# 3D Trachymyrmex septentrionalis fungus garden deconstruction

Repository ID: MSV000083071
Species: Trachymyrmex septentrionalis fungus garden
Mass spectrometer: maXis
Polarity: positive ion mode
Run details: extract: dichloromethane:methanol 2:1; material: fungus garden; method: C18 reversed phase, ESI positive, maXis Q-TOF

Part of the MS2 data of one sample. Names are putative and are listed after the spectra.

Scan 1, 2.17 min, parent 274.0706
30-100%:
165.019 [C8H5O4+] 256.061 [C14H10NO4+] 212.069
5-30%:
228.067 [C13H10NO3+] 166.023 257.059 158.059 110.065 213.072 166.048
Scan 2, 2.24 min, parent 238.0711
30-100%:
192.066 [C10H10NO3+]
5-30%:
193.071 151.039 [C8H7O3+] 164.035 [C8H6NO3+] 149.025
0-5%:
123.044 [C7H7O2+] 163.042 147.044 [C9H7O2+] 121.028 [C7H5O2+] 165.038
Scan 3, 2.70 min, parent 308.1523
30-100%:
151.112 [C10H15O+] 133.102 [C10H13+] 169.124 [C10H17O2+] 109.103 [C8H13+] 105.072 107.087 [C8H11+]
5-30%:
123.118 [C9H15+] 139.113 [C9H15O+] 120.080 110.077
Scan 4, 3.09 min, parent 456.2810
30-100%:
200.140 [C9H18N3O2+] 228.135 [C10H18N3O3+]
5-30%:
183.113 [C9H15N2O2+] 201.142 155.120 141.104 178.087 [C10H12NO2+] 229.120 [C10H17N2O4+] 229.140 116.072 [C5H10NO2+]
Scan 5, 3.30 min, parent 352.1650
30-100%:
159.093 [C10H11N2+] 144.082 [C10H10N+] 170.061 [C11H8NO+]
5-30%:
132.082 [C9H10N+] 130.064 160.099 202.109 146.061 [C9H8NO+] 142.064 123.120
Scan 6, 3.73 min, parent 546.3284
30-100%:
318.181 [C17H24N3O3+] 233.165 [C14H21N2O+] 261.160 [C15H21N2O2+] 116.072 205.096
5-30%:
120.082 [C8H10N+] 262.162 319.185 143.119 [C7H15N2O+] 159.090
Scan 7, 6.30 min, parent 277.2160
30-100%:
277.216 [C18H29O2+ (precursor)] 105.071 [C8H9+]
5-30%:
107.088 133.101 [C10H13+] 107.050 [C7H7O+] 147.117 [C11H15+] 121.102 [C9H13+] 95.087 [C7H11+] 145.104 161.133 [C12H17+]
Scan 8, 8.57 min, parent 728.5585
30-100%:
184.074 [C5H15NO4P+] 337.274 [C21H37O3+]
5-30%:
338.278 339.289 [C21H39O3+] 392.291 [C20H43NO4P+] 589.555 [C39H73O3+] 307.299 [C21H39O+]
0-5%:
587.542 [C39H71O3+] 294.314 263.238 [C18H31O+]
Scan 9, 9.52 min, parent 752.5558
30-100%:
164.008 [C2H8NNaO4P+] 709.514 [C39H75NaO7P+] 752.561 [C41H80NNaO7P+ (precursor)] 589.552 710.518
5-30%:
590.559 611.536 [C39H72NaO3+] 120.966 711.527 750.559

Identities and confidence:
1 (274.0706): Ion C14H12NO5+, likely [M+H]+ of C14H11NO5; structure open.
2 (238.0711): Ion C11H12NO5+, likely [M+H]+ of C11H11NO5; structure open. Class: Carboxylic acids and derivatives.
Candidates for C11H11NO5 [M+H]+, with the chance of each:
  CC(C(=O)O)N1Cc2c(O)cc(O)cc2C1=O (in silico), p=19%
  something else, p=81%
3 (308.1523): Composition C13H26NO5S+; not identified further. Class: Carboxylic acids and derivatives.
4 (456.2810): Ion C21H38N5O6+, likely [M+H]+ of C21H37N5O6; structure open.
Candidates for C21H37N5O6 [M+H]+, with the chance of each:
  CC(C)CC(NC(=O)C(N)CC(N)=O)C(=O)NC(CC(C)C)C(=O)N1CCCC1C(=O)O (in silico), p=5%
  CCC(C)C(NC(=O)C(N)CC(N)=O)C(=O)NC(CC(C)C)C(=O)N1CCCC1C(=O)O (in silico), p=4%
  CCC(C)C(NC(=O)C(CC(C)C)NC(=O)C(N)CC(N)=O)C(=O)N1CCCC1C(=O)O (in silico), p=3%
  something else, p=88%
5 (352.1650): Tentative: Trp-Phe (C20H21N3O3, [M+H]+), NC(Cc1c[nH]c2ccccc12)C(=O)NC(Cc1ccccc1)C(=O)O, or a close isomer. (Organic acids and derivatives / Carboxylic acids and derivatives)
6 (546.3284): Ion C28H44N5O6+, likely [M+H]+ of C28H43N5O6; structure open. Class: Polypeptides.
7 (277.2160): Composition C18H29O2+; not identified further.
8 (728.5585): Composition C41H79NO7P+; not identified further. Class: Glycerophospholipids.
9 (752.5558): Composition C41H80NNaO7P+; not identified further. Class: Glycerophospholipids.
